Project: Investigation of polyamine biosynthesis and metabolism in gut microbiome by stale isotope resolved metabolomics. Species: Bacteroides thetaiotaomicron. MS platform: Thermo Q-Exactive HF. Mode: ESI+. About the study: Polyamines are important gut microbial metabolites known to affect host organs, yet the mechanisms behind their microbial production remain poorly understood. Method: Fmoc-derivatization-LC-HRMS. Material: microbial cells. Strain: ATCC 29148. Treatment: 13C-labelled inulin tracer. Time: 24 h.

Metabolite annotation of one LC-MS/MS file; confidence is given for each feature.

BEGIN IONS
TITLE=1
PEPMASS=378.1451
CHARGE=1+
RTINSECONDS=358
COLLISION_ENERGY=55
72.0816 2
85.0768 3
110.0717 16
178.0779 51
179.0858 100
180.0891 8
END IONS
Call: Likely formula C21H19N3O4 ([M+H]+, ion C21H20N3O4+).
Peak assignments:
  179.0858 C14H11+ (C7H9N3O4 lost)
  178.0779 C14H10+•
  110.0717 C5H8N3+
Chance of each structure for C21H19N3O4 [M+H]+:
  O=C(NC(Cc1cnc[nH]1)C(=O)O)OCC1c2ccccc2-c2ccccc21: 55%
  NC(Cc1cnc[nH]1)(C(=O)O)C(=O)OCC1c2ccccc2-c2ccccc21: 4%
  O=C(NC(Cc1ccn[nH]1)C(=O)O)OCC1c2ccccc2-c2ccccc21: 4%
  O=C(NC(Cn1cccn1)C(=O)O)OCC1c2ccccc2-c2ccccc21: 3%
  not listed: 34%

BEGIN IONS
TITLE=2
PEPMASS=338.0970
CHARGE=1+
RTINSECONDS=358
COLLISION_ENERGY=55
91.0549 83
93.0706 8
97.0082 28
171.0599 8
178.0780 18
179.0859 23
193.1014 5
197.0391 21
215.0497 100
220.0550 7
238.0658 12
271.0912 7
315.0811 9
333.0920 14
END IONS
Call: C15H17FN3O3S+ fits the precursor and fragments; [M+H]+ of C15H16FN3O3S. Structure not assigned.
Peak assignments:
  271.0912 C15H15N2OS+ (H2FNO2 lost)
  215.0497 C8H11N2O3S+ (C7H6FN lost)
  178.0780 C9H9FN3+ (C6H8O3S lost)
  97.0082 C5H2FO+

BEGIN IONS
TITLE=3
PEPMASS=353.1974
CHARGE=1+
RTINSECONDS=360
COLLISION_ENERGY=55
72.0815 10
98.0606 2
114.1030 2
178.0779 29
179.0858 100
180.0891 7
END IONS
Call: Likely formula C20H24N4O2 ([M+H]+, ion C20H25N4O2+).
Peak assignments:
  179.0858 C14H11+ (C6H14N4O2 lost)
  178.0779 C14H10+•
  72.0815 C4H10N+
Chance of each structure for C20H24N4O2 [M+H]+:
  N=C(N)NCCCCNC(=O)OCC1c2ccccc2-c2ccccc21 (in silico): 22%
  not listed: 78%

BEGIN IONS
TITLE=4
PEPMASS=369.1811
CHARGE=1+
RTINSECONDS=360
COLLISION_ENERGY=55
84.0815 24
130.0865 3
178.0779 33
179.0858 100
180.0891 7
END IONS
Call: Likely formula C21H24N2O4 ([M+H]+, ion C21H25N2O4+). Likely class: Fluorenes.
Peak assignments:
  179.0858 C14H11+ (C7H14N2O4 lost)
  178.0779 C14H10+•
  84.0815 C5H10N+
Chance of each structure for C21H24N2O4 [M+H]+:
  NC(CCCCNC(=O)OCC1c2ccccc2-c2ccccc21)C(=O)O: 30%
  Fmoc-Lys-OH, NCCCCC(NC(=O)OCC1c2ccccc2-c2ccccc21)C(=O)O: 27%
  not listed: 43%

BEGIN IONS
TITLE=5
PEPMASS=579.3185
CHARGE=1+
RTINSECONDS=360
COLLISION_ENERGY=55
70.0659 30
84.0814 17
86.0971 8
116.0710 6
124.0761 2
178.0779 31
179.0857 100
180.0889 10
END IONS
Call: Ion formula C32H43N4O6+; adduct and structure open.
Peak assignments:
  179.0857 C14H11+
  178.0779 C14H10+•
  116.0710 C5H10NO2+
  86.0971 C5H12N+
  84.0814 C5H10N+
  70.0659 C4H8N+

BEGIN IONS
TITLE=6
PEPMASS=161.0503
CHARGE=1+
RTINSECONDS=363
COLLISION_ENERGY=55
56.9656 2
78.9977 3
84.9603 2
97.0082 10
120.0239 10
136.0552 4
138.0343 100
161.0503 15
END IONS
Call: No confident match or formula.

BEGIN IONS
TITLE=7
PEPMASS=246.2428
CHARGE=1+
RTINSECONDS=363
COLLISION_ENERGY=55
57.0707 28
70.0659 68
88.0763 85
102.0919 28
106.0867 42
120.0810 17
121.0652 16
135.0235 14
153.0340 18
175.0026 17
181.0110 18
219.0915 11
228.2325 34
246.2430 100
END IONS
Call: Ion formula C14H32NO2+; adduct and structure open.
Peak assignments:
  246.2430 precursor
  228.2325 C14H30NO+ (H2O lost)
  57.0707 C4H9+ (C10H23NO2 lost)

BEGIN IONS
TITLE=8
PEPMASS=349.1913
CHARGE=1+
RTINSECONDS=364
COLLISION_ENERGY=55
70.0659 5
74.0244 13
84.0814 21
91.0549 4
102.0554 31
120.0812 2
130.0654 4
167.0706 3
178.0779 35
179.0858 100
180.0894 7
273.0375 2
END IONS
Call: Best formula C22H24N2O2 as [M+H]+; not identified further.
Peak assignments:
  179.0858 C14H11+ (C8H14N2O2 lost)
  178.0779 C14H10+•
  130.0654 C9H8N+
  102.0554 C4H8NO2+
  84.0814 C5H10N+
  74.0244 C2H4NO2+
  70.0659 C4H8N+

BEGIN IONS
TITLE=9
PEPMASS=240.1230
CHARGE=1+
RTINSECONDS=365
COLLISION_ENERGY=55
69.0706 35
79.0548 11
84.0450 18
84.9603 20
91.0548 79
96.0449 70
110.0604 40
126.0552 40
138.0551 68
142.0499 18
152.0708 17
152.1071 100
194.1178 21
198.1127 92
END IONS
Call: Likely formula C12H17NO4 ([M+H]+, ion C12H18NO4+).
Peak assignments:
  198.1127 C10H16NO3+ (C2H2O lost)
  194.1178 C11H16NO2+ (CH2O2 lost)
  152.1071 C9H14NO+ (C3H4O3 lost)
  152.0708 C8H10NO2+ (C4H8O2 lost)
  142.0499 C6H8NO3+ (C6H10O lost)
  138.0551 C7H8NO2+ (C5H10O2 lost)
  126.0552 C6H8NO2+ (C6H10O2 lost)
  110.0604 C6H8NO+ (C6H10O3 lost)
  96.0449 C5H6NO+ (C7H12O3 lost)
  91.0548 C7H7+ (C5H11NO4 lost)
  84.0450 C4H6NO+ (C8H12O3 lost)
  79.0548 C6H7+ (C6H11NO4 lost)
  69.0706 C5H9+ (C7H9NO4 lost)

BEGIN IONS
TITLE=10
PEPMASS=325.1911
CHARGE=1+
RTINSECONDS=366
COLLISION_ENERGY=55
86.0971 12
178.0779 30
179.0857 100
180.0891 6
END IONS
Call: Ion formula C20H25N2O2+; adduct and structure open. Likely class: Fluorenes.
Peak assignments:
  179.0857 C14H11+ (C6H14N2O2 lost)
  178.0779 C14H10+•
  86.0971 C5H12N+

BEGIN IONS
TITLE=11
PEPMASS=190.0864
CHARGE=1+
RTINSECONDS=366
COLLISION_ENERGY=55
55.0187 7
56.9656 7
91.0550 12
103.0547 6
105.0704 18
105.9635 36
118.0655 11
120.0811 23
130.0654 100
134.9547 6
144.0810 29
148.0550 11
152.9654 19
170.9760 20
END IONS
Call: Ion formula C11H12NO2+; adduct and structure open. Possibly formed in the source.
Peak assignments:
  144.0810 C10H10N+ (CH2O2 lost)
  130.0654 C9H8N+ (C2H4O2 lost)
  120.0811 C8H10N+ (C3H2O2 lost)
  118.0655 C8H8N+ (C3H4O2 lost)
  105.0704 C8H9+ (C3H3NO2 lost)
  103.0547 C8H7+ (C3H5NO2 lost)
  91.0550 C7H7+ (C4H5NO2 lost)
  55.0187 C3H3O+ (C8H9NO lost)

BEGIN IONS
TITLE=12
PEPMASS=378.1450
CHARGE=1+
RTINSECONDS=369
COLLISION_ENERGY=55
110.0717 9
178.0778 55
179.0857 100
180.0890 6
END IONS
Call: Likely formula C21H19N3O4 ([M+H]+, ion C21H20N3O4+).
Peak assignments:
  179.0857 C14H11+ (C7H9N3O4 lost)
  178.0778 C14H10+•
  110.0717 C5H8N3+
Chance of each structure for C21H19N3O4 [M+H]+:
  O=C(NC(Cc1cnc[nH]1)C(=O)O)OCC1c2ccccc2-c2ccccc21: 55%
  NC(Cc1cnc[nH]1)(C(=O)O)C(=O)OCC1c2ccccc2-c2ccccc21: 4%
  O=C(NC(Cc1ccn[nH]1)C(=O)O)OCC1c2ccccc2-c2ccccc21: 4%
  O=C(NC(Cn1cccn1)C(=O)O)OCC1c2ccccc2-c2ccccc21: 3%
  not listed: 34%

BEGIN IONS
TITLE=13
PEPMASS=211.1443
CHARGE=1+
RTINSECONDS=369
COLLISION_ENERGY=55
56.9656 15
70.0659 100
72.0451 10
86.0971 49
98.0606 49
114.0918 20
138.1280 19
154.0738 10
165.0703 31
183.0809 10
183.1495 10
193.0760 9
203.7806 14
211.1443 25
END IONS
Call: Level 3: C11H18N2O2 | [M+H]+ | Cyclo(proline-leucine) or isomer | CC(C)CC1NC(=O)C2CCCN2C1=O.
Peak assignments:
  211.1443 precursor
  183.1495 C10H19N2O+ (CO lost)
  138.1280 C9H16N+ (C2H3NO2 lost)
  114.0918 C6H12NO+ (C5H7NO lost)
  98.0606 C5H8NO+ (C6H11NO lost)
  86.0971 C5H12N+ (C6H7NO2 lost)
  72.0451 C3H6NO+ (C8H13NO lost)
  70.0659 C4H8N+ (C7H11NO2 lost)

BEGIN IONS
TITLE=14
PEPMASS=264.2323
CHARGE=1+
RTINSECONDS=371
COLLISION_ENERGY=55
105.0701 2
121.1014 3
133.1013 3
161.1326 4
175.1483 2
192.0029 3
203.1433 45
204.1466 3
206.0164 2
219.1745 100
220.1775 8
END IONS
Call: Ion formula C17H30NO+; adduct and structure open. Likely class: Benzene and substituted derivatives.
Peak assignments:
  219.1745 C15H23O+ (C2H7N lost)
  161.1326 C12H17+ (C5H13NO lost)

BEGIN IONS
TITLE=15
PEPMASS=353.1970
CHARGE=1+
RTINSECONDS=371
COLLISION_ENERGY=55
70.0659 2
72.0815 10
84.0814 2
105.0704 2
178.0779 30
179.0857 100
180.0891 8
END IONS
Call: Likely formula C20H24N4O2 ([M+H]+, ion C20H25N4O2+).
Peak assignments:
  179.0857 C14H11+ (C6H14N4O2 lost)
  178.0779 C14H10+•
  72.0815 C4H10N+
Chance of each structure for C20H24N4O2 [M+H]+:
  N=C(N)NCCCCNC(=O)OCC1c2ccccc2-c2ccccc21 (in silico): 22%
  not listed: 78%

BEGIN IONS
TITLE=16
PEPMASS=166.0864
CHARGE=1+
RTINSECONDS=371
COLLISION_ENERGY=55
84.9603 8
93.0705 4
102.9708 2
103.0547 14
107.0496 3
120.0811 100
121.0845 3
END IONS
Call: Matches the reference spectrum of Phenylalanine. Formula C9H11NO2, ion [M+H]+, structure NC(Cc1ccccc1)C(=O)O. Belongs to Organic acids and derivatives / Carboxylic acids and derivatives.
Peak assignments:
  120.0811 C8H10N+ (CH2O2 lost)
  107.0496 C7H7O+ (C2H5NO lost)
  103.0547 C8H7+ (CH5NO2 lost)
  93.0705 C7H9+ (C2H3NO2 lost)

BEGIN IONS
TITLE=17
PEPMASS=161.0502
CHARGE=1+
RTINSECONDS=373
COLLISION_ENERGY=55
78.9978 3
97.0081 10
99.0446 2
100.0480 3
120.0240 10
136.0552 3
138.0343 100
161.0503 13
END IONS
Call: Unassigned.

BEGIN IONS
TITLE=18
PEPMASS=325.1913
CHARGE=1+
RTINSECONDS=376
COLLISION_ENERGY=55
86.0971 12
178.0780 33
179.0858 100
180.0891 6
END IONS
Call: Ion formula C20H25N2O2+; adduct and structure open. Likely class: Fluorenes.
Peak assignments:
  179.0858 C14H11+ (C6H14N2O2 lost)
  178.0780 C14H10+•
  86.0971 C5H12N+

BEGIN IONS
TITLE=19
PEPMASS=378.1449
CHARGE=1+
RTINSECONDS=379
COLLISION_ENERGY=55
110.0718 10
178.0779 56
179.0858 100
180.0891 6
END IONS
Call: Likely formula C21H19N3O4 ([M+H]+, ion C21H20N3O4+).
Peak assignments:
  179.0858 C14H11+ (C7H9N3O4 lost)
  178.0779 C14H10+•
  110.0718 C5H8N3+
Chance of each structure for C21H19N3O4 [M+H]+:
  O=C(NC(Cc1cnc[nH]1)C(=O)O)OCC1c2ccccc2-c2ccccc21: 55%
  NC(Cc1cnc[nH]1)(C(=O)O)C(=O)OCC1c2ccccc2-c2ccccc21: 4%
  O=C(NC(Cc1ccn[nH]1)C(=O)O)OCC1c2ccccc2-c2ccccc21: 4%
  O=C(NC(Cn1cccn1)C(=O)O)OCC1c2ccccc2-c2ccccc21: 3%
  not listed: 34%

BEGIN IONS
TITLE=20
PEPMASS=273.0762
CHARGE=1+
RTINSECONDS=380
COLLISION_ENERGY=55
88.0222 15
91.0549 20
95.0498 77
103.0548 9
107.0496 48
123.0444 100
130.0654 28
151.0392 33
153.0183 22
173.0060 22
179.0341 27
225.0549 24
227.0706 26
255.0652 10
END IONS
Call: Likely formula C15H12O5 ([M+H]+, ion C15H13O5+).
Peak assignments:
  227.0706 C14H11O3+ (CH2O2 lost)
  225.0549 C14H9O3+ (CH4O2 lost)
  179.0341 C9H7O4+ (C6H6O lost)
  153.0183 C7H5O4+ (C8H8O lost)
  151.0392 C8H7O3+ (C7H6O2 lost)
  123.0444 C7H7O2+ (C8H6O3 lost)
  107.0496 C7H7O+ (C8H6O4 lost)
  103.0548 C8H7+ (C7H6O5 lost)
  95.0498 C6H7O+ (C9H6O4 lost)
  91.0549 C7H7+ (C8H6O5 lost)
Chance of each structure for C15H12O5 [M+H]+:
  BIDD:ER0071, O=C1c2c(O)cc(O)cc2OCC1c1ccc(O)cc1: 52%
  6-Hydroxydihydrodaidzein, O=C1c2cc(O)c(O)cc2OCC1c1ccc(O)cc1: 18%
  8-Hydroxydihydrodaidzein, O=C1c2ccc(O)c(O)c2OCC1c1ccc(O)cc1: 5%
  7,8-dihydroxy-3-(4-hydroxyphenyl)-3,4-dihydrochromen-2-one, O=C1Oc2c(ccc(O)c2O)CC1c1ccc(O)cc1: 4%
  not listed: 21%

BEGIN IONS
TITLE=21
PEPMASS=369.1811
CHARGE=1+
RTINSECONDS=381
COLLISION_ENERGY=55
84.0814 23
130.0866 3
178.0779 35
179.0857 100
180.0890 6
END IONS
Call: Likely formula C21H24N2O4 ([M+H]+, ion C21H25N2O4+). Likely class: Fluorenes.
Peak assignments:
  179.0857 C14H11+ (C7H14N2O4 lost)
  178.0779 C14H10+•
  84.0814 C5H10N+
Chance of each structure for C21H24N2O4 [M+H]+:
  NC(CCCCNC(=O)OCC1c2ccccc2-c2ccccc21)C(=O)O: 30%
  Fmoc-Lys-OH, NCCCCC(NC(=O)OCC1c2ccccc2-c2ccccc21)C(=O)O: 27%
  not listed: 43%

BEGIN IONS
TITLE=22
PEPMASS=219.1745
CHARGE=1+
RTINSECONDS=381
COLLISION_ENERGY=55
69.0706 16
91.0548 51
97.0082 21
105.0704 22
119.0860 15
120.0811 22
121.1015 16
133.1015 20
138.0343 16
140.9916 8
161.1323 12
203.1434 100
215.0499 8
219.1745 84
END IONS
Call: Level 4: C15H23O+.
Peak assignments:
  219.1745 precursor
  203.1434 C14H19O+ (CH4 lost)
  161.1323 C12H17+ (C3H6O lost)
  133.1015 C10H13+ (C5H10O lost)
  121.1015 C9H13+ (C6H10O lost)
  119.0860 C9H11+ (C6H12O lost)
  105.0704 C8H9+ (C7H14O lost)
  91.0548 C7H7+ (C8H16O lost)
  69.0706 C5H9+ (C10H14O lost)

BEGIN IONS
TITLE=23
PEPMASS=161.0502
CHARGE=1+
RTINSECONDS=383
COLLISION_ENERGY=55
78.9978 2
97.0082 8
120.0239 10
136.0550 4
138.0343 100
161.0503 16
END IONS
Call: Unknown.

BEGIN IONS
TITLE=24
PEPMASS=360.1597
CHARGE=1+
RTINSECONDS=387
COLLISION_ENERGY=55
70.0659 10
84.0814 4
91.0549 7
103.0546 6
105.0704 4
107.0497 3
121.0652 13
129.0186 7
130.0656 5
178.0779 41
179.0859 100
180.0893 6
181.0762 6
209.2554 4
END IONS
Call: Ion formula C23H22NO3+; adduct and structure open. Likely class: Fluorenes.
Peak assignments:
  179.0859 C14H11+ (C9H11NO3 lost)
  178.0779 C14H10+•
  130.0656 C9H8N+
  121.0652 C8H9O+
  103.0546 C8H7+
  91.0549 C7H7+
  84.0814 C5H10N+
  70.0659 C4H8N+

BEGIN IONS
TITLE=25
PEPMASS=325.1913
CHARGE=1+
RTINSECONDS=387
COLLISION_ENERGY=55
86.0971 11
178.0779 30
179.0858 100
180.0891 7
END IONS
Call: Ion formula C20H25N2O2+; adduct and structure open. Likely class: Fluorenes.
Peak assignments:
  179.0858 C14H11+ (C6H14N2O2 lost)
  178.0779 C14H10+•
  86.0971 C5H12N+

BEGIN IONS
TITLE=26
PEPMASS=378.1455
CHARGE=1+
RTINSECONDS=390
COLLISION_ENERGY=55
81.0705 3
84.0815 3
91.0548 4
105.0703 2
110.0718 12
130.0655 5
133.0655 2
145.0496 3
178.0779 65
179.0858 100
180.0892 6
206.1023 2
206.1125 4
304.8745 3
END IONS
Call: Likely formula C21H19N3O4 ([M+H]+, ion C21H20N3O4+).
Peak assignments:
  179.0858 C14H11+ (C7H9N3O4 lost)
  178.0779 C14H10+•
  130.0655 C9H8N+
  110.0718 C5H8N3+
Chance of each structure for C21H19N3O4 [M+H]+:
  O=C(NC(Cc1cnc[nH]1)C(=O)O)OCC1c2ccccc2-c2ccccc21: 54%
  NC(Cc1cnc[nH]1)(C(=O)O)C(=O)OCC1c2ccccc2-c2ccccc21: 4%
  O=C(NC(Cc1ccn[nH]1)C(=O)O)OCC1c2ccccc2-c2ccccc21: 4%
  O=C(NC(Cn1cccn1)C(=O)O)OCC1c2ccccc2-c2ccccc21: 3%
  not listed: 35%

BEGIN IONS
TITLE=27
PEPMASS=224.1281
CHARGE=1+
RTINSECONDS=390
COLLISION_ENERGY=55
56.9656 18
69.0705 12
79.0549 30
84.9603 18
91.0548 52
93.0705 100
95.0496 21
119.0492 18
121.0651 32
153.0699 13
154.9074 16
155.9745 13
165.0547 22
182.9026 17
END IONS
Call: Ion formula C12H18NO3+; adduct and structure open.
Peak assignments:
  165.0547 C9H9O3+ (C3H9N lost)
  153.0699 C12H9+ (H9NO3 lost)
  121.0651 C8H9O+ (C4H9NO2 lost)
  119.0492 C8H7O+ (C4H11NO2 lost)
  95.0496 C6H7O+ (C6H11NO2 lost)
  93.0705 C7H9+ (C5H9NO3 lost)
  91.0548 C7H7+ (C5H11NO3 lost)
  79.0549 C6H7+ (C6H11NO3 lost)
  69.0705 C5H9+ (C7H9NO3 lost)

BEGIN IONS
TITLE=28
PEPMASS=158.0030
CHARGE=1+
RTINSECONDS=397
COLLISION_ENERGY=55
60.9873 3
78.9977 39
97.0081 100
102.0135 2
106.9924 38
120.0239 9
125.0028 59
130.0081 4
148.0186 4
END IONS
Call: Unknown.

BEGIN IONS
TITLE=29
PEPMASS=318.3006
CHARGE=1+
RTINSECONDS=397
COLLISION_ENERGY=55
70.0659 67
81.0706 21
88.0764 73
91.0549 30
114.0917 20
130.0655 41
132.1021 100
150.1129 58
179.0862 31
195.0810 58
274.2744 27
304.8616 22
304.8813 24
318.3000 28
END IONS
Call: Ion formula C18H40NO3+; adduct and structure open.
Peak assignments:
  318.3000 precursor
  274.2744 C16H36NO2+ (C2H4O lost)
  150.1129 C6H16NO3+ (C12H24 lost)
  132.1021 C6H14NO2+ (C12H26O lost)
  114.0917 C6H12NO+
  91.0549 C7H7+
  88.0764 C4H10NO+
  81.0706 C6H9+
  70.0659 C4H8N+

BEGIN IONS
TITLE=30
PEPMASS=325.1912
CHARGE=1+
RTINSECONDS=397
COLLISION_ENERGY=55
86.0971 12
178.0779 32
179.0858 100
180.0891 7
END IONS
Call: Ion formula C20H25N2O2+; adduct and structure open. Likely class: Fluorenes.
Peak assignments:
  179.0858 C14H11+ (C6H14N2O2 lost)
  178.0779 C14H10+•
  86.0971 C5H12N+

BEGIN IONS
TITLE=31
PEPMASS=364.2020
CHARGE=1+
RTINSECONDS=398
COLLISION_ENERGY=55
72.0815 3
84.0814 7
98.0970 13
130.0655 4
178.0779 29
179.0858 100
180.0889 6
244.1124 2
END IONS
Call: Best ion formula, uncertain: C22H26N3O2+.
Peak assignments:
  179.0858 C14H11+ (C8H15N3O2 lost)
  178.0779 C14H10+•
  98.0970 C6H12N+
  84.0814 C5H10N+

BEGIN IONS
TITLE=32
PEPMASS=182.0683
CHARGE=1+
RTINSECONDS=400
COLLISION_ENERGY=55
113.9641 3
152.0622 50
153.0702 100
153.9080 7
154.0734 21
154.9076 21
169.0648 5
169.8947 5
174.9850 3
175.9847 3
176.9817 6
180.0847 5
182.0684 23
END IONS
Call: Not annotated.

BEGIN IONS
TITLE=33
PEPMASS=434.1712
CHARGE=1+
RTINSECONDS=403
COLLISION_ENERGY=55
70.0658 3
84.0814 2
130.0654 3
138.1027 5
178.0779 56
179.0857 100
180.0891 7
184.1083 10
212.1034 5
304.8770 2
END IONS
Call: Best ion formula, uncertain: C24H24N3O5+.
Peak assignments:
  212.1034 C9H14N3O3+
  184.1083 C8H14N3O2+
  179.0857 C14H11+
  178.0779 C14H10+•
  138.1027 C7H12N3+
